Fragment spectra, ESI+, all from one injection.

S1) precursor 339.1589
179.0337	100	C9H7O4+
180.0366	9
195.0661	2
197.0443	12
241.0851	5	C15H13O3+ (C6H10O lost)
283.0973	8	C17H15O4+ (C4H8 lost)
339.1584	17	precursor
Result: The ion is C21H23O4+. Observed at 7.5 min.
Chance of each structure for C21H22O4 [M+H]+: COc1cc(O)c(CC=C(C)C)c2c1C(=O)CC(c1ccccc1)O2, p=0.07; Tephrinone, COc1cc(O)c2c(c1CC=C(C)C)OC(c1ccccc1)CC2=O, p=0.03; not listed, p=0.90

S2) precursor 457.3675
173.1297	13
175.1437	9
177.1708	13
186.1424	7
187.1452	9
189.1638	54	C14H21+
190.1658	18
191.1796	61	C14H23+
203.1796	83	C15H23+
204.1853	13
205.1947	10	C15H25+
207.1730	15
214.1690	8
215.1753	7
217.1554	8
217.1952	13	C16H25+
219.1727	13
222.1959	8
229.1971	16
231.2126	33
232.2133	27
233.1882	8
235.1802	8
247.1668	8
257.2267	11	C19H29+
261.1855	8	C17H25O2+
264.2097	7
297.2576	46	C22H33+
298.2590	8
299.2716	9	C22H35+
341.2809	13
346.2184	7
365.3229	11
393.3459	18
411.3636	100	C29H47O+ (CH2O2 lost)
412.3651	9
Result: Ion C30H49O3+, likely [M+H]+ of C30H48O3; structure open. Observed at 7.9 min.

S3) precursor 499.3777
175.1482	24	C13H19+
175.1974	5
185.1314	3
187.1533	7
190.1315	2
191.1842	4
201.1610	7
215.1422	3
216.0688	2
227.1750	2
231.1694	3
232.2076	2
233.1900	4
234.1927	2
243.2148	4
247.1992	2
257.2285	4
261.2187	4
272.2476	2
299.2366	9	C21H31O+
301.1390	2
312.2688	3
313.2536	4
327.2692	10	C23H35O+
328.2798	2
351.2633	3
362.2818	2
365.3016	2
367.2977	2
403.3364	15	C30H43+ (C2H8O4 lost)
421.3469	100	C30H45O+ (C2H6O3 lost)
422.3522	33
423.3552	4
439.3599	13
481.3626	4
482.3668	2
Result: The ion is C32H51O4+. Observed at 9.0 min.

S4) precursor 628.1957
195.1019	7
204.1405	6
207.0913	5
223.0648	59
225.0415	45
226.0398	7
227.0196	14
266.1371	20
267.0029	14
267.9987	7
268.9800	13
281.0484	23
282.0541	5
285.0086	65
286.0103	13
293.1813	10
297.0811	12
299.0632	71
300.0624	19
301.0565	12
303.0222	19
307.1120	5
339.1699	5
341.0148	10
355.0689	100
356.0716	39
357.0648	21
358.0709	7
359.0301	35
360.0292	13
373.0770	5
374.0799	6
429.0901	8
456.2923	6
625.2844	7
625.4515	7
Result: Unknown. Observed at 9.1 min.

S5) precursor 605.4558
173.1311	7
185.1311	19
197.1315	9	C15H17+
199.1488	29	C15H19+
200.1491	7
213.1599	8
235.1487	7	C18H19+
241.1920	14
245.1484	10
253.1987	10
257.2250	8	C19H29+
269.2262	17	C20H29+
281.2248	12	C21H29+
285.2240	7
291.2278	8
299.1928	7
307.2548	7
309.2540	7
312.2065	9
313.2162	58	C21H29O2+
315.2252	7
327.2316	10	C22H31O2+
335.2688	8
361.2858	8
435.3244	8	C30H43O2+
437.3468	12
477.3749	25
478.3708	9
489.3791	7
513.4477	10
547.2797	7
559.4492	100	C39H59O2+ (CH2O2 lost)
560.4521	34
561.4624	18
571.4850	10
605.4548	25	precursor
Result: The ion is C40H61O4+. Observed at 9.3 min.

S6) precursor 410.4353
186.1855	1	C11H24NO+
187.1090	1
215.1435	1
229.2447	1
276.2885	1
284.2973	1
298.1430	1
326.3477	1
330.1813	2
340.3554	14	C22H46NO+ (C5H10 lost)
340.8277	1
341.3604	3
368.4126	1
391.3873	1
408.4412	1
410.4349	100	precursor
Result: N-pentyldocosanamide, CCCCCCCCCCCCCCCCCCCCCC(=O)NCCCCC or a close isomer (C27H55NO, [M+H]+). Observed at 10.7 min.
Chance of each structure for C27H55NO [M+H]+: N-pentyldocosanamide, CCCCCCCCCCCCCCCCCCCCCC(=O)NCCCCC, p=0.11; N-nonyloctadecanamide, CCCCCCCCCCCCCCCCCC(=O)NCCCCCCCCC, p=0.08; N-pentan-3-yldocosanamide, CCCCCCCCCCCCCCCCCCCCCC(=O)NC(CC)CC, p=0.07; not listed, p=0.74

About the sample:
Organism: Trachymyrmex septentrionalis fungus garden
Instrument: maXis
Sample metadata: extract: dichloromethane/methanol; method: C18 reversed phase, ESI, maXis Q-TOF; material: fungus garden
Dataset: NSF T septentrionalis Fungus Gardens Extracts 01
